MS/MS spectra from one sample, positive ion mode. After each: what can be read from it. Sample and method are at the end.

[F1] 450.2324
WEAK | 50.0242,50.0255,84.0444,86.0966 [C5H12N+],112.0371,129.1025,151.0479 [C5H8N2NaO2+],152.0318 [C5H7NNaO3+],154.0837,157.1335 [C8H17N2O+],164.0683 [C7H11NNaO2+],166.0861,169.0584 [C5H10N2NaO3+],177.1024,180.0269,221.0895,223.1073,226.1248,233.1265,261.1211,266.1110 [C10H17N3NaO4+],276.1687,287.1377,303.1792,304.1631 [C14H23N3NaO3+],389.2153,406.2137,434.2089
MEDIUM | 70.0654 [C4H8N+],138.0529 [C5H9NNaO2+],225.1210 [C9H18N2NaO3+],323.1771,405.2107 [C18H30N4NaO5+ (CH3NO lost)],433.2057 [C19H30N4NaO6+ (NH3 lost)]
STRONG | 322.1736 [C14H25N3NaO4+]
VERY STRONG | 450.2323 [precursor]
What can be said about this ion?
C19H33N5NaO6+; most likely C19H33N5O6 as [M+Na]+. No structure assigned. Likely class: Polypeptides. Retention time: 0.9 min.
Chance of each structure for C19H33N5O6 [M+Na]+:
  CC(C)CC(NC(=O)C(C)N)C(=O)N1CCCC1C(=O)NC(CCC(N)=O)C(=O)O (in silico) 14%
  CCC(C)C(NC(=O)C(C)N)C(=O)N1CCCC1C(=O)NC(CCC(N)=O)C(=O)O (in silico) 5%
  something else 81%

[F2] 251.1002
WEAK | 60.0449 [C2H6NO+],72.0810 [C4H10N+],80.1116,91.9962,110.0714,113.9846,120.0810 [C8H10N+],121.0437,129.1023 [C6H13N2O+],188.0709,206.1181,227.9375,236.1305
MEDIUM | 70.0654 [C4H8N+],84.0810 [C5H10N+],86.0965 [C5H12N+],138.0529 [C5H9NNaO2+],154.0842 [C6H13NNaO2+ (C4H3NO2 lost)],176.0707 [C10H10NO2+ (H6NNaO2 lost)]
STRONG | 152.0319 [C5H7NNaO3+ (C5H9NO lost)]
VERY STRONG | 251.1002 [precursor]
Best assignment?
C10H16N2NaO4+; most likely C10H16N2O4 as [M+Na]+. No structure assigned. Likely class: Carboxylic acids and derivatives. Retention time: 0.9 min.

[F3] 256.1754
WEAK | 84.0809,87.0441,90.0631,107.0703,134.0895,135.1000,146.0967,192.0658,192.1022,193.1058,195.1230,197.1292,209.1287
MEDIUM | 134.0967,151.0966 [C6H15O4+ (*OCCOCCOCCO)],177.1123 [C8H17O4+ (*CCOCCOCCOCCO)],240.1522
STRONG | 239.1489 [C10H23O6+ (NH3 lost)]
VERY STRONG | 89.0597 [C4H9O2+ (*CCOCCO)],133.0862 [C6H13O3+ (*CCOCCOCCO)]
What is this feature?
Best structure, with high confidence: pentaethylene glycol, OCCOCCOCCOCCOCCO (C10H22O6, [M+NH4]+). Likely class: Organooxygen compounds. Retention time: 0.9 min.
Chance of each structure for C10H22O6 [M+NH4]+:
  pentaethylene glycol, OCCOCCOCCOCCOCCO 91%
  something else 9%

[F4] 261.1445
WEAK | 61.0111,69.0702,70.0654,72.0810,74.0603,84.0808,85.0478,87.0999,91.8901,104.0529,110.0715,122.0602,126.0552,129.1025,133.1052,157.1337,170.1175 [C9H16NO2+ (C2H5NO3 lost)],196.0807,197.1293,199.1164,215.0845,215.1386,243.0802
MEDIUM | 56.0499 [C3H6N+],102.0551 [C4H8NO2+],130.0501 [C5H8NO3+],168.0848,198.1129 [C10H16NO3+ (CH5NO2 lost)],213.0872,244.1180 [C11H18NO5+ (NH3 lost)],261.1447 [precursor]
STRONG | 84.0445 [C4H6NO+],132.1022 [C6H14NO2+],167.0816,195.0769
VERY STRONG | 86.0965 [C5H12N+]
Annotation?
Formula C11H20N2O5, ion [M+H]+. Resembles gamma-Glutamylleucine (CC(C)CC(NC(=O)CCC(N)C(=O)O)C(=O)O) but not peak for peak; possibly an isomer. Class: Organic acids and derivatives / Carboxylic acids and derivatives. Retention time: 1.0 min.

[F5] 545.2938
WEAK | 71.0688,84.0808 [C5H10N+],102.0548,118.0866 [C5H12NO2+],130.0501 [C5H8NO3+],155.0817,202.1189,212.1037,231.1171,241.0818,252.0983,269.1235,317.1897,385.7141
MEDIUM | 72.0811 [C4H10N+],84.0445 [C4H6NO+],86.0965 [C5H12N+],129.1024 [C6H13N2O+],144.0656 [C6H10NO3+],153.1024 [C8H13N2O+],171.1130 [C8H15N2O2+],181.0973 [C9H13N2O2+],188.0708 [C11H10NO2+],195.0769 [C9H11N2O3+],199.1083 [C9H15N2O3+],213.0872 [C9H13N2O4+],216.1418,258.1083 [C10H16N3O5+],298.1761 [C14H24N3O4+],316.1865 [C14H26N3O5+],331.1614 [C13H23N4O6+]
STRONG | 74.0602 [C3H8NO+],119.0816 [C4H11N2O2+],230.1135 [C9H16N3O4+]
VERY STRONG | 70.0654 [C4H8N+],215.1390 [C10H19N2O3+]
Identity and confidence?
C23H41N6O9+; most likely C23H40N6O9 as [M+H]+. No structure assigned. Retention time: 1.0 min.

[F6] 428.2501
WEAK | 71.0687,84.0444,101.0710,148.0798,185.1287
MEDIUM | 86.0965 [C5H12N+],130.0501 [C5H8NO3+],157.1335 [C8H17N2O+],227.1025 [C10H15N2O4+],245.1328
STRONG | 70.0654 [C4H8N+],147.0766 [C5H11N2O3+]
VERY STRONG | 244.1291 [C10H18N3O4+]
Annotation?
C19H34N5O6+; most likely C19H33N5O6 as [M+H]+. No structure assigned. Likely class: Polypeptides. Retention time: 1.0 min.
Chance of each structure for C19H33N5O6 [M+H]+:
  CCC(C)C(NC(=O)C(C)N)C(=O)N1CCCC1C(=O)NC(CCC(N)=O)C(=O)O (in silico) 10%
  CC(C)CC(NC(=O)C(C)N)C(=O)N1CCCC1C(=O)NC(CCC(N)=O)C(=O)O (in silico) 7%
  something else 83%

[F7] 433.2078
WEAK | 70.0654,86.0965,116.0707,132.0809,144.0810,147.0635,159.0916,206.1008,229.1546
MEDIUM | 146.0602 [C9H8NO+],189.0742
STRONG | 205.0973 [C11H13N2O2+]
VERY STRONG | 188.0708 [C11H10NO2+]
Identity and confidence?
C21H29N4O6+; most likely C21H28N4O6 as [M+H]+. No structure assigned. Retention time: 1.0 min.

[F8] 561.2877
WEAK | 60.0448,73.0843,84.0444,110.0601,127.0868,185.0560,215.1229,225.1233 [C11H17N2O3+],243.1339 [C11H19N2O4+],298.1398 [C13H20N3O5+],315.1661,330.1656,339.1656,411.2231,439.2177,456.2450
MEDIUM | 55.0547 [C4H7+],87.0553 [C3H7N2O+],102.0550 [C4H8NO2+],106.0499 [C3H8NO3+],169.0972 [C8H13N2O2+],186.1239 [C8H16N3O2+],197.0924 [C9H13N2O3+],197.1287 [C10H17N2O2+],215.1388 [C10H19N2O3+],216.0978 [C8H14N3O4+],226.0821 [C9H12N3O4+],244.0927 [C9H14N3O5+],312.1556 [C14H22N3O5+],326.1343 [C14H20N3O6+],344.1643,357.1766
STRONG | 86.0965 [C5H12N+],214.1187 [C9H16N3O3+],343.1610
VERY STRONG | 72.0810 [C4H10N+]
What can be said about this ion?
C23H41N6O10+; most likely C23H40N6O10 as [M+H]+. No structure assigned. Likely class: Carboxylic acids and derivatives. Retention time: 1.0 min.

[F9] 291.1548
WEAK | 56.0500,60.0448,74.0602,84.0808,91.8896,95.0604,102.0550 [C4H8NO2+],104.0707 [C4H10NO2+],110.0714,112.1122,118.0866,129.1024,132.1021,173.1287,182.0814,201.1239 [C9H17N2O3+ (C3H6O3 lost)],219.1608,227.1391 [C11H19N2O3+ (CH2O2 + H2O lost)],228.0868,246.0972,247.0663,247.1071,247.1559,273.1443
MEDIUM | 58.0656 [C3H8N+],70.0654 [C4H8N+],72.0810 [C4H10N+],86.0965 [C5H12N+],133.0690,158.1174 [C8H16NO2+],199.1446 [C10H19N2O2+ (C2H4O4 lost)],246.1536,291.1549 [precursor]
STRONG | 86.0601 [C4H8NO+],245.1495 [C11H21N2O4+ (CH2O2 lost)]
VERY STRONG | 132.0657 [C5H10NO3+]
Identity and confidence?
C12H23N2O6+; most likely C12H22N2O6 as [M+H]+. No structure assigned. Likely class: Carboxylic acids and derivatives. Retention time: 1.0 min.

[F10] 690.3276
WEAK | 215.1029 [C9H15N2O4+]
MEDIUM | 70.0655 [C4H8N+],74.0603 [C3H8NO+],83.0539,84.0447 [C4H6NO+],84.0810 [C5H10N+],133.0609 [C4H9N2O3+],141.1029 [C7H13N2O+],142.1230 [C8H16NO+],152.1074 [C9H14NO+],159.8993,169.0978 [C8H13N2O2+],187.1445 [C9H19N2O2+],197.1293 [C10H17N2O2+],201.1241 [C9H17N2O3+],215.1393 [C10H19N2O3+],217.0825,227.0664 [C9H11N2O5+],229.1180 [C10H17N2O4+],244.0928 [C9H14N3O5+],262.1036 [C9H16N3O6+],288.1553 [C12H22N3O5+],312.1559 [C14H22N3O5+],330.1672,331.1681,395.2602,400.4568,401.2404 [C18H33N4O6+],566.3061,569.7744,582.3413,596.5192,648.2090
STRONG | 72.0810 [C4H10N+],187.1076 [C8H15N2O3+]
VERY STRONG | 86.0964 [C5H12N+]
What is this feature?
C28H48N7O13+; most likely C28H47N7O13 as [M+H]+. No structure assigned. Retention time: 1.0 min.

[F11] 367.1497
WEAK | 172.0606 [C7H10NO4+],210.0917 [C14H12NO+],217.0974,251.1497,296.0921
MEDIUM | 70.0654,85.0284 [C4H5O2+],86.0964,110.0714,130.0655 [C9H8N+],132.0811 [C9H10N+],168.0809 [C12H10N+],170.0602 [C11H8NO+],183.0918 [C12H11N2+],189.0744,202.0869 [C12H12NO2+],205.0975,218.0659 [C8H12NO6+],230.0812 [C13H12NO3+],230.1004,240.1015 [C15H14NO2+],254.0810,258.1124 [C15H16NO3+],271.1077,276.1229 [C15H18NO4+ (C2H5NO3 lost)],303.1342 [C16H19N2O4+ (CH2O2 + H2O lost)],331.1282,333.1162,350.1430
STRONG | 144.0809 [C10H10N+],146.0601 [C9H8NO+],156.0809 [C11H10N+],332.1127 [C17H18NO6+ (H2O + NH3 lost)],349.1393
VERY STRONG | 188.0708 [C11H10NO2+],229.0970 [C13H13N2O2+]
What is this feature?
Tentative: 1-beta-D-Glucopyranosyl-L-tryptophan (C17H22N2O7, [M+H]+), C1(O)C(O)C(O)C(CO)OC1n1cc(CC(N)C(=O)O)c2ccccc21, or a close isomer. Compound class: Nucleoside and nucleotide analogues. Retention time: 1.0 min.

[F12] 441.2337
WEAK | 71.0688,72.8810,91.8885,102.0552 [C4H8NO2+],103.9090,120.0811,133.0611 [C4H9N2O3+],185.8288,198.1324,212.2369,213.7860,215.1396,226.8240,298.1775,324.2982,404.9374
MEDIUM | 72.0811 [C4H10N+],84.0447 [C4H6NO+],84.0810 [C5H10N+],86.0966 [C5H12N+],110.0717 [C5H8N3+],116.0707 [C5H10NO2+],129.1026 [C6H13N2O+],156.0767 [C6H10N3O2+],170.1374,181.0973 [C9H13N2O2+],188.0711 [C11H10NO2+],209.0928 [C10H13N2O3+],212.1034 [C9H14N3O3+],213.0874 [C9H13N2O4+],230.1136 [C9H16N3O4+],326.1715 [C15H24N3O5+]
STRONG | 197.1288 [C10H17N2O2+],227.1027 [C10H15N2O4+]
VERY STRONG | 70.0654 [C4H8N+],169.1336 [C9H17N2O+]
What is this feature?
C20H33N4O7+; most likely C20H32N4O7 as [M+H]+. No structure assigned. Likely class: Polypeptides. Retention time: 1.1 min.
Chance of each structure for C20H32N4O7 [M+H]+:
  CC(C)C(NC(=O)C1CCCN1)C(=O)NC(CCC(=O)O)C(=O)N1CCCC1C(=O)O (in silico) 22%
  something else 78%

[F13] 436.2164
WEAK | 60.0448,72.0810 [C4H10N+],84.0446 [C4H6NO+],84.0809 [C5H10N+],102.0549,110.0714 [C5H8N3+],124.9679,129.1024 [C6H13N2O+],149.0230 [C8H5O3+],151.0478,152.0320 [C5H7NNaO3+],165.1002,169.0586 [C5H10N2NaO3+],191.0804,196.1488,197.1291,203.1026,212.1092,262.1529,266.1117 [C10H17N3NaO4+],289.1650,297.7661,315.1627,414.1474,420.1929
MEDIUM | 70.0654 [C4H8N+],86.0965 [C5H12N+],138.0528 [C5H9NNaO2+],211.1055 [C8H16N2NaO3+],290.1476 [C13H21N3NaO3+],309.1608,392.1982,419.1895 [C18H28N4NaO6+ (NH3 lost)]
STRONG | 308.1579 [C13H23N3NaO4+],391.1949 [C17H28N4NaO5+ (CH3NO lost)]
VERY STRONG | 436.2165 [precursor]
What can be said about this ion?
C18H31N5NaO6+; most likely C18H31N5O6 as [M+Na]+. No structure assigned. Likely class: Polypeptides. Retention time: 1.1 min.

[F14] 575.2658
WEAK | 182.0448 [C8H8NO4+],203.1394,217.1329,227.0663 [C9H11N2O5+],245.0768 [C9H13N2O6+],310.1032 [C13H16N3O6+]
MEDIUM | 70.0290 [C3H4NO+],70.0654 [C4H8N+],87.0554 [C3H7N2O+],88.0393 [C3H6NO2+],90.0549 [C3H8NO2+],101.0709 [C4H9N2O+],102.0549 [C4H8NO2+],120.0809 [C8H10N+],130.0501 [C5H8NO3+],147.0765 [C5H11N2O3+],171.0765 [C7H11N2O3+],198.0878 [C8H12N3O3+],215.1393 [C10H19N2O3+],216.0980 [C8H14N3O4+],225.1232 [C11H17N2O3+],226.0819 [C9H12N3O4+],241.0818 [C10H13N2O5+],243.1337 [C11H19N2O4+],251.1392 [C13H19N2O3+],314.1713 [C14H24N3O5+],356.1086 [C14H18N3O8+],374.1383
STRONG | 84.0444 [C4H6NO+],86.0964 [C5H12N+],129.0660 [C5H9N2O2+],197.1288 [C10H17N2O2+],244.1288 [C10H18N3O4+],373.1354 [C14H21N4O8+]
VERY STRONG | 133.0610 [C4H9N2O3+],244.0927 [C9H14N3O5+]
Best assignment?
C23H39N6O11+; most likely C23H38N6O11 as [M+H]+. No structure assigned. Retention time: 1.1 min.

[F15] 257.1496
WEAK | 58.0655,86.0600 [C4H8NO+],91.8883,95.0519,102.0550 [C4H8NO2+],107.0858,110.0714,127.0868 [C6H11N2O+],144.0659 [C6H10NO3+],162.9954,165.1387 [C10H17N2+ (C2H4O4 lost)],193.1341
MEDIUM | 68.0498 [C4H6N+],70.0654 [C4H8N+],72.0810 [C4H10N+],82.0652 [C5H8N+],84.0444 [C4H6NO+],84.0809 [C5H10N+],89.0597 [C4H9O2+],98.0601 [C5H8NO+],100.1121 [C6H14N+],104.1070 [C5H14NO+],105.0703 [C8H9+],129.1025 [C6H13N2O+],130.0502 [C5H8NO3+],133.0862 [C6H13O3+],147.1130 [C6H15N2O2+],195.1132 [C10H15N2O2+ (C2H6O2 lost)],211.1446 [C11H19N2O2+ (CH2O2 lost)],230.1579,239.1390 [C12H19N2O3+ (H2O lost)],257.1495 [precursor]
VERY STRONG | 86.0965 [C5H12N+],100.0757 [C5H10NO+],110.0966 [C7H12N+],229.1546 [C11H21N2O3+ (CO lost)]
What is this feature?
The ion is C12H21N2O4+. Retention time: 1.1 min.

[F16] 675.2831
WEAK | 55.0547,60.0448,71.0687,84.0445,102.0550,158.1005,167.0814,181.0607,186.0957,203.1027,236.0960,246.0802,296.1237,298.1393,314.1344 [C13H20N3O6+],344.1447,431.2125
MEDIUM | 72.0810 [C4H10N+],116.0707 [C5H10NO2+],148.0605 [C5H10NO4+],157.0971 [C7H13N2O2+],199.0717 [C8H11N2O4+],217.0819 [C8H13N2O5+],227.0661 [C9H11N2O5+],235.0923 [C8H15N2O6+],245.0766 [C9H13N2O6+],333.1485
STRONG | 185.0923 [C8H13N2O3+]
VERY STRONG | 70.0654 [C4H8N+],332.1450 [C13H22N3O7+]
Best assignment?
The ion is C27H43N6O14+. Retention time: 1.1 min.

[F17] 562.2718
WEAK | 60.0448 [C2H6NO+],130.0501 [C5H8NO3+],170.1013,199.0711 [C8H11N2O4+],225.1234 [C11H17N2O3+],228.0502 [C9H10NO6+],246.0806,249.1235 [C13H17N2O3+],427.7853
MEDIUM | 70.0291 [C3H4NO+],84.0444 [C4H6NO+],87.0554 [C3H7N2O+],102.0550 [C4H8NO2+],106.0500 [C3H8NO3+],129.0660 [C5H9N2O2+],169.0973 [C8H13N2O2+],182.0453,197.0927 [C9H13N2O3+],214.1188 [C9H16N3O3+],215.1024 [C9H15N2O4+],215.1392 [C10H19N2O3+],217.0818 [C8H13N2O5+],219.1337 [C9H19N2O4+],226.0820 [C9H12N3O4+],243.1342 [C11H19N2O4+],244.0928 [C9H14N3O5+],316.1506 [C13H22N3O6+],326.1338,330.1672,343.1614 [C14H23N4O6+],344.1459 [C14H22N3O7+],344.1648,358.1610 [C15H24N3O7+]
STRONG | 86.0965 [C5H12N+],245.0766 [C9H13N2O6+]
VERY STRONG | 72.0810 [C4H10N+]
Best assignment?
C23H40N5O11+; most likely C23H39N5O11 as [M+H]+. No structure assigned. Retention time: 1.2 min.
Chance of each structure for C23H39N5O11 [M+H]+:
  CC(C)CC(NC(=O)C(CCC(=O)O)NC(=O)C(CC(=O)O)NC(=O)C(N)C(C)C)C(=O)NC(CO)C(=O)O (in silico) 8%
  CCC(C)C(NC(=O)C(CCC(=O)O)NC(=O)C(CC(=O)O)NC(=O)C(N)C(C)C)C(=O)NC(CO)C(=O)O (in silico) 4%
  something else 88%

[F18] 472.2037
WEAK | 74.0239 [C2H4NO2+],110.0714 [C5H8N3+],113.0346 [C4H5N2O2+],130.0501 [C5H8NO3+],170.1006,181.0972 [C9H13N2O2+],183.1131,209.0565,226.0813,229.1550,246.8376,258.1439,262.1042 [C9H16N3O6+],340.1506 [C15H22N3O6+]
MEDIUM | 70.0654 [C4H8N+],72.0811 [C4H10N+],84.0809 [C5H10N+],86.0965 [C5H12N+],87.0553 [C3H7N2O+],116.0707 [C5H10NO2+],129.1023 [C6H13N2O+],134.0645,141.1025 [C7H13N2O+],156.0766 [C6H10N3O2+],208.1087 [C10H14N3O2+],212.1114,215.1391 [C10H19N2O3+],227.0664 [C9H11N2O5+],229.1185 [C10H17N2O4+],244.0930 [C9H14N3O5+]
STRONG | 84.0444 [C4H6NO+],169.0971 [C8H13N2O2+]
VERY STRONG | 102.0550 [C4H8NO2+],133.0610 [C4H9N2O3+],211.1079 [C10H15N2O3+]
Identity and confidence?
C19H30N5O9+; most likely C19H29N5O9 as [M+H]+. No structure assigned. Likely class: Carboxylic acids and derivatives. Retention time: 1.2 min.

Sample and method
Species: Lactobacillus reuteri
MS platform: Q Exactive
Preparation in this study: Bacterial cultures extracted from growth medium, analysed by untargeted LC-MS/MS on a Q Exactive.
Sample metadata: strain: G000016825 | Limosilactobacillus reuteri CF48-3A; treatment: no bile acids (control); time: 72 h; material: bacterial culture
Data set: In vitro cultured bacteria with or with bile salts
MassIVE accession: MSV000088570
